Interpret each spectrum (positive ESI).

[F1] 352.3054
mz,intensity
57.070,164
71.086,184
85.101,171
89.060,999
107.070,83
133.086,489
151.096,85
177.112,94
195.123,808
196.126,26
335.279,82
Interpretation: Likely formula C18H38O5 ([M+NH4]+, ion C18H42NO5+). Estimated probability 0.97. Elutes at 6.1 min.
Ranked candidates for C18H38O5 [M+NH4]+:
2-[2-[2-(2-decoxyethoxy)ethoxy]ethoxy]ethanol, CCCCCCCCCCOCCOCCOCCOCCO 37%
2-[2-[2-[2-(8-methylnonoxy)ethoxy]ethoxy]ethoxy]ethanol, CC(C)CCCCCCCOCCOCCOCCOCCO 5%
none of these 58%
Fragment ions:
57.070: C4H9+
71.086: C5H11+
85.101: C6H13+
107.070: C4H11O3+
151.096: C6H15O4+
195.123: C8H19O5+
335.279: C18H39O5+ loss of NH3

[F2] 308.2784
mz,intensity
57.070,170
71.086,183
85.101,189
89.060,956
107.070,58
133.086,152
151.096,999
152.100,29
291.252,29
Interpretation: Likely formula C16H34O4 ([M+NH4]+, ion C16H38NO4+). Likely class: Organooxygen compounds. Estimated probability 0.97. Elutes at 6.1 min.
Ranked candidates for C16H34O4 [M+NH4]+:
2-[2-(2-decoxyethoxy)ethoxy]ethanol, CCCCCCCCCCOCCOCCOCCO 49%
2-[2-[2-(8-methylnonoxy)ethoxy]ethoxy]ethanol, CC(C)CCCCCCCOCCOCCOCCO 14%
2-[2-[2-(3-methylnonoxy)ethoxy]ethoxy]ethanol, CCCCCCC(C)CCOCCOCCOCCO 6%
2-[2-[2-(7-methylnonoxy)ethoxy]ethoxy]ethanol, CCC(C)CCCCCCOCCOCCOCCO 4%
none of these 27%
Fragment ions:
57.070: C4H9+
71.086: C5H11+
85.101: C6H13+
107.070: C4H11O3+
151.096: C6H15O4+

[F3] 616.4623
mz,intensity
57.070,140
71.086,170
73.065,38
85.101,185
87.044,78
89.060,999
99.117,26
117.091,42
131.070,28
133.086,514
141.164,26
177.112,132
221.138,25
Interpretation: Level 3: related to the [M+NH4]+ ion of Polidocanol, CCCCCCCCCCCCOCCOCCOCCOCCOCCOCCOCCOCCOCCO, with +O (+15.9949 Da). (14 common, 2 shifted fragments) Ion C30H66NO11+, neutral C30H62O11. Suggests an extra oxygen (hydroxylated or oxidized form). The link is tentative. Elutes at 6.1 min.
Fragment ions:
57.070: C4H9+
71.086: C5H11+
73.065: C4H9O+
85.101: C6H13+
87.044: C4H7O2+
89.060: C4H9O2+
99.117: C7H15+
117.091: C6H13O2+
131.070: C6H11O3+
177.112: C8H17O4+
221.138: C10H21O5+

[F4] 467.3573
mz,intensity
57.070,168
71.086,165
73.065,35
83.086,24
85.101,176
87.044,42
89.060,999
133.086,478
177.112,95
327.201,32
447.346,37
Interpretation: Likely formula C24H50O8 ([M+H]+, ion C24H51O8+). Estimated probability 0.97. Elutes at 6.1 min.
Ranked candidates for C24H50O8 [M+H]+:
CCCCCCCCCCOCCOCCOCCOCCOCCOCCOCCO 47%
none of these 53%
Fragment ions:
57.070: C4H9+
71.086: C5H11+
85.101: C6H13+
87.044: C4H7O2+
89.060: C4H9O2+
177.112: C8H17O4+

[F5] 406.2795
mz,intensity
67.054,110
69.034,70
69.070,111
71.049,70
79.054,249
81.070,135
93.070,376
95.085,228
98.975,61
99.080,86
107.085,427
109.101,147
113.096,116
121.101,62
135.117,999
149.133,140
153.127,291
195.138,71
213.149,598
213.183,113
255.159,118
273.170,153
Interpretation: Likely formula C20H36O7 ([M+NH4]+, ion C20H40NO7+). Estimated probability 0.99. Elutes at 6.2 min.
Fragment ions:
67.054: C5H7+
69.034: C4H5O+
69.070: C5H9+
71.049: C4H7O+
79.054: C6H7+
81.070: C6H9+
93.070: C7H9+
95.085: C7H11+
99.080: C6H11O+
107.085: C8H11+
109.101: C8H13+
113.096: C7H13O+
121.101: C9H13+
135.117: C10H15+
149.133: C11H17+
153.127: C10H17O+
195.138: C12H19O2+
213.149: C12H21O3+
273.170: C14H25O5+

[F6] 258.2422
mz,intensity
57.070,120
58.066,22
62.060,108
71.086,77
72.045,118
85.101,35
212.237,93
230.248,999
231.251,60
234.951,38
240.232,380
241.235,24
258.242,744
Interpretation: Likely formula C15H31NO2 ([M+H]+, ion C15H32NO2+). Estimated probability 0.93. Elutes at 6.2 min.
Ranked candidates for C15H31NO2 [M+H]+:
CCCCCCCCCCCCN(C=O)CCO (in silico) 20%
none of these 80%
Fragment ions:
57.070: C4H9+
62.060: C2H8NO+
71.086: C5H11+
72.045: C3H6NO+
212.237: C14H30N+ loss of CH2O2
230.248: C14H32NO+ loss of CO
240.232: C15H30NO+ loss of H2O
258.242: C15H32NO2+ (precursor)

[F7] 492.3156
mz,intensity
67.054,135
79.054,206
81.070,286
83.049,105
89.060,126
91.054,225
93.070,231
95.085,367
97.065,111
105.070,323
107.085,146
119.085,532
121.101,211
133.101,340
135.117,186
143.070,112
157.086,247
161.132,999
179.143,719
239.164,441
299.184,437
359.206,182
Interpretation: Likely formula C24H42O9 ([M+NH4]+, ion C24H46NO9+). Estimated probability 0.96. Elutes at 6.3 min.
Fragment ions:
67.054: C5H7+
79.054: C6H7+
81.070: C6H9+
83.049: C5H7O+
89.060: C4H9O2+
91.054: C7H7+
93.070: C7H9+
95.085: C7H11+
97.065: C6H9O+
105.070: C8H9+
107.085: C8H11+
119.085: C9H11+
121.101: C9H13+
135.117: C10H15+
143.070: C7H11O3+
157.086: C8H13O3+
161.132: C12H17+
179.143: C12H19O+
239.164: C14H23O3+
299.184: C16H27O5+
359.206: C18H31O7+

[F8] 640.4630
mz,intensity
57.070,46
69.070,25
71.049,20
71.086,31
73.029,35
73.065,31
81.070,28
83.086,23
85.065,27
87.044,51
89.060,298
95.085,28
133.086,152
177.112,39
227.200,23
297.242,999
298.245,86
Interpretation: Likely formula C32H62O11 ([M+NH4]+, ion C32H66NO11+). Estimated probability 0.94. Elutes at 6.3 min.
Fragment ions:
57.070: C4H9+
87.044: C4H7O2+
89.060: C4H9O2+
297.242: C18H33O3+

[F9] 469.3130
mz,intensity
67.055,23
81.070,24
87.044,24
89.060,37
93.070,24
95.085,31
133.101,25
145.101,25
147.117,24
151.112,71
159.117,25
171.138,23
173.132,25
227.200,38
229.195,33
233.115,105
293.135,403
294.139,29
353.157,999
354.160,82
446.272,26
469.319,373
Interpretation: Not annotated. Elutes at 6.3 min.

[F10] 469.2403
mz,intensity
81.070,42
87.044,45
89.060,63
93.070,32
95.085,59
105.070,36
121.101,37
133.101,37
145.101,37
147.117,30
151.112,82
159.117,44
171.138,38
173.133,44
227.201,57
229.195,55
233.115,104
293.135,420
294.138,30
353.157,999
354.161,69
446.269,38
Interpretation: Likely formula C22H38O9 ([M+Na]+, ion C22H38NaO9+). Estimated probability 0.90. Elutes at 6.3 min.
Fragment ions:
81.070: C6H9+
87.044: C4H7O2+
89.060: C4H9O2+
95.085: C7H11+
151.112: C10H15O+
159.117: C12H15+
173.133: C13H17+
227.201: C14H27O2+
229.195: C17H25+
233.115: C12H18NaO3+
293.135: C14H22NaO5+
353.157: C16H26NaO7+

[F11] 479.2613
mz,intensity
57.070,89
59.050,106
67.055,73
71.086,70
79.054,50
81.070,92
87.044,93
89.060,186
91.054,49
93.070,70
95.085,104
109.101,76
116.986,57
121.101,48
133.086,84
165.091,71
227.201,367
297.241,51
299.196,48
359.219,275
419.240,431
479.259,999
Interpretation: Likely formula C24H40O8 ([M+Na]+, ion C24H40NaO8+). Estimated probability 0.98. Elutes at 6.3 min.
Fragment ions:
57.070: C4H9+
59.050: C3H7O+
67.055: C5H7+
71.086: C5H11+
79.054: C6H7+
81.070: C6H9+
87.044: C4H7O2+
89.060: C4H9O2+
91.054: C7H7+
93.070: C7H9+
95.085: C7H11+
109.101: C8H13+
121.101: C9H13+
165.091: C10H13O2+
227.201: C14H27O2+
297.241: C18H33O3+
359.219: C20H32NaO4+
419.240: C22H36NaO6+ loss of C2H4O2
479.259: C24H40NaO8+ (precursor)

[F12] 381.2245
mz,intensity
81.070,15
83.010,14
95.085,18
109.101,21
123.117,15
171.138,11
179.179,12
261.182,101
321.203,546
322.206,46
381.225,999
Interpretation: Likely formula C19H34O6 ([M+Na]+, ion C19H34NaO6+). Estimated probability 0.99. Elutes at 6.4 min.
Fragment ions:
261.182: C15H26NaO2+
321.203: C17H30NaO4+ loss of C2H4O2
381.225: C19H34NaO6+ (precursor)

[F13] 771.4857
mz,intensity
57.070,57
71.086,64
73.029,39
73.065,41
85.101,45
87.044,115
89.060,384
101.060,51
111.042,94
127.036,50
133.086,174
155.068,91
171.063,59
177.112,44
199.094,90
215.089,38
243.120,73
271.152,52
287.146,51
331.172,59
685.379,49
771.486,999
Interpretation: Likely formula C39H72O13 ([M+Na]+, ion C39H72NaO13+). Estimated probability 0.97. Elutes at 6.6 min.
Ranked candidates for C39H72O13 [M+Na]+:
CCCCCCC(C)(C)c1ccc(OCCOCCOCCOCCOCCOCCOCCOCCOCCOCCOCCOCCO)cc1 14%
CCCCCCCCCc1ccc(OCCOCCOCCOCCOCCOCCOCCOCCOCCOCCOCCOCCO)cc1 11%
none of these 75%
Fragment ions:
57.070: C4H9+
71.086: C5H11+
73.029: C3H5O2+
73.065: C4H9O+
85.101: C6H13+
87.044: C4H7O2+
89.060: C4H9O2+
101.060: C5H9O2+
111.042: C4H8NaO2+
127.036: C4H8NaO3+
155.068: C6H12NaO3+
171.063: C6H12NaO4+
177.112: C8H17O4+
199.094: C8H16NaO4+
215.089: C8H16NaO5+
243.120: C10H20NaO5+
271.152: C12H24NaO5+
287.146: C12H24NaO6+
331.172: C14H28NaO7+
685.379: C33H58NaO13+ loss of C6H14
771.486: C39H72NaO13+ (precursor)

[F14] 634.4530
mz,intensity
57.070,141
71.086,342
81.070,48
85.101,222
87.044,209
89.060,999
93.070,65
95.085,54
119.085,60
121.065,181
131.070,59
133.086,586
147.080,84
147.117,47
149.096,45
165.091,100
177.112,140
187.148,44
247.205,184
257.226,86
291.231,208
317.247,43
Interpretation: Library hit: Nonoxynol-9; C33H60O10; [M+NH4]+; CCCCCCCCCc1ccc(OCCOCCOCCOCCOCCOCCOCCOCCOCCO)cc1. Elutes at 6.7 min.
Fragment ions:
57.070: C4H9+ (*CCCC)
71.086: C5H11+ (*CCCCC)
85.101: C6H13+ (*CCCCCC)
87.044: C4H7O2+
89.060: C4H9O2+ (*CCOCCO)
93.070: C7H9+
119.085: C9H11+
121.065: C8H9O+
131.070: C6H11O3+
147.080: C10H11O+
149.096: C10H13O+
165.091: C10H13O2+
177.112: C8H17O4+ (*CCOCCOCCOCCO)
247.205: C17H27O+ (*CCOc1ccc(CCCCCCCCC)cc1)
291.231: C19H31O2+ (*CCOCCOc1ccc(CCCCCCCCC)cc1)

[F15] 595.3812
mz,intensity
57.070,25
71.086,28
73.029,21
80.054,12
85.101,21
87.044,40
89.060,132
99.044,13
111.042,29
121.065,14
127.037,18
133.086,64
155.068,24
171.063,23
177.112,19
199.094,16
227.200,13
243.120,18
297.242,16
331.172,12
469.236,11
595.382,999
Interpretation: Likely formula C31H56O9 ([M+Na]+, ion C31H56NaO9+). Estimated probability 0.97. Elutes at 6.7 min.
Ranked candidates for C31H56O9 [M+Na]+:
CCCCCCC(C)(C)c1ccc(OCCOCCOCCOCCOCCOCCOCCOCCO)cc1 20%
CCCCCCCCCc1ccc(OCCOCCOCCOCCOCCOCCOCCOCCO)cc1 7%
none of these 73%
Fragment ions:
57.070: C4H9+
71.086: C5H11+
73.029: C3H5O2+
85.101: C6H13+
87.044: C4H7O2+
99.044: C5H7O2+
111.042: C4H8NaO2+
121.065: C8H9O+
127.037: C4H8NaO3+
155.068: C6H12NaO3+
171.063: C6H12NaO4+
199.094: C8H16NaO4+
227.200: C14H27O2+
243.120: C10H20NaO5+
297.242: C18H33O3+
331.172: C14H28NaO7+
595.382: C31H56NaO9+ (precursor)

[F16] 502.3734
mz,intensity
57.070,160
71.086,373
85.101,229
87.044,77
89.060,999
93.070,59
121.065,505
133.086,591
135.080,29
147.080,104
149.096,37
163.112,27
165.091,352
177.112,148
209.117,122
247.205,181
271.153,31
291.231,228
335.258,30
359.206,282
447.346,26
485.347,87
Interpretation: Composition C27H52NO7+; not identified further. Likely class: Benzene and substituted derivatives. Estimated probability 1.00. Elutes at 6.7 min.
Fragment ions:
57.070: C4H9+
71.086: C5H11+
85.101: C6H13+
87.044: C4H7O2+
93.070: C7H9+
121.065: C8H9O+
147.080: C10H11O+
165.091: C10H13O2+
209.117: C12H17O3+
247.205: C17H27O+
359.206: C18H31O7+
485.347: C27H49O7+ loss of NH3

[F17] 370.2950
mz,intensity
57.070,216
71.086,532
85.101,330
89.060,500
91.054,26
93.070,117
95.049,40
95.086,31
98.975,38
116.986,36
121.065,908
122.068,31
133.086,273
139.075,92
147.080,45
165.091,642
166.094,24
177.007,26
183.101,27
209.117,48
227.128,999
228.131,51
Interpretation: Likely formula C21H36O4 ([M+NH4]+, ion C21H40NO4+). Estimated probability 0.97. Elutes at 6.8 min.
Ranked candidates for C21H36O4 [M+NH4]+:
CCCCCCC(C)(C)c1ccc(OCCOCCOCCO)cc1 29%
none of these 71%
Fragment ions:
57.070: C4H9+
71.086: C5H11+
85.101: C6H13+
93.070: C7H9+
95.049: C6H7O+
121.065: C8H9O+
139.075: C8H11O2+
147.080: C10H11O+
165.091: C10H13O2+
227.128: C12H19O4+

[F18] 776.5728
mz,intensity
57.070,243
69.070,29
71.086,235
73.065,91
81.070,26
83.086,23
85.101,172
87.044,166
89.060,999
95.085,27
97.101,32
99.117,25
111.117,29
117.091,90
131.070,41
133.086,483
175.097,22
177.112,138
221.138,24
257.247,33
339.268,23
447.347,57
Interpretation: Likely formula C38H78O14 ([M+NH4]+, ion C38H82NO14+). Estimated probability 0.92. Elutes at 6.8 min.
Ranked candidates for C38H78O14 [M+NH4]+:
CCCCCCCCCCCCOCCOCCOCCOCCOCCOCCOCCOCCOCCOCCOCCOCCOCCO 47%
none of these 53%
Fragment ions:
57.070: C4H9+
71.086: C5H11+
73.065: C4H9O+
85.101: C6H13+
87.044: C4H7O2+
89.060: C4H9O2+
117.091: C6H13O2+
131.070: C6H11O3+
177.112: C8H17O4+

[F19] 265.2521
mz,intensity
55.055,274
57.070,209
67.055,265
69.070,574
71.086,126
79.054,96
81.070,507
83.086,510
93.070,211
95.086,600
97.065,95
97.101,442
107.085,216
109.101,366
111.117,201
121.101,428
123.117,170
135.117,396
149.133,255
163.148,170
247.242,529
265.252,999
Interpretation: Composition C18H33O+; not identified further. Estimated probability 1.00. Elutes at 6.8 min.
Fragment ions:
55.055: C4H7+
57.070: C4H9+
67.055: C5H7+
69.070: C5H9+
71.086: C5H11+
79.054: C6H7+
81.070: C6H9+
83.086: C6H11+
93.070: C7H9+
95.086: C7H11+
97.065: C6H9O+
97.101: C7H13+
107.085: C8H11+
109.101: C8H13+
111.117: C8H15+
121.101: C9H13+
123.117: C9H15+
135.117: C10H15+
149.133: C11H17+
163.148: C12H19+
247.242: C18H31+ loss of H2O
265.252: C18H33O+ (precursor)

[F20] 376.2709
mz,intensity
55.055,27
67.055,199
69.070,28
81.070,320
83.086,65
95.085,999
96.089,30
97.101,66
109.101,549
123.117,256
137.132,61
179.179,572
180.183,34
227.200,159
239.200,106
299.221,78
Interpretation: Likely formula C19H34O6 ([M+NH4]+, ion C19H38NO6+). Estimated probability 1.00. Elutes at 6.9 min.
Ranked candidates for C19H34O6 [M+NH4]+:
(8,10-diacetyloxy-5,7,9-trimethyldecyl) acetate, CC(=O)OCCCCC(C)CC(C)C(OC(C)=O)C(C)COC(C)=O 8%
2,2-bis(acetyloxymethyl)undecyl acetate, CCCCCCCCCC(COC(C)=O)(COC(C)=O)COC(C)=O 6%
CCCCCCCCCCC(OC(C)=O)C(COC(C)=O)OC(C)=O (in silico) 3%
none of these 83%
Fragment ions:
67.055: C5H7+
81.070: C6H9+
83.086: C6H11+
95.085: C7H11+
97.101: C7H13+
109.101: C8H13+
123.117: C9H15+
137.132: C10H17+
179.179: C13H23+
227.200: C14H27O2+
239.200: C15H27O2+
299.221: C17H31O4+ loss of C2H7NO2

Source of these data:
Sample origin: Homo sapiens
Mass spectrometer: Q Exactive
Study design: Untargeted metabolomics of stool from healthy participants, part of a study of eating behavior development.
Material: stool
Method: C18 RP-UHPLC, Q Exactive, positive mode
Clinical group: healthy
Extract: ethanol-water (9:1)
Title: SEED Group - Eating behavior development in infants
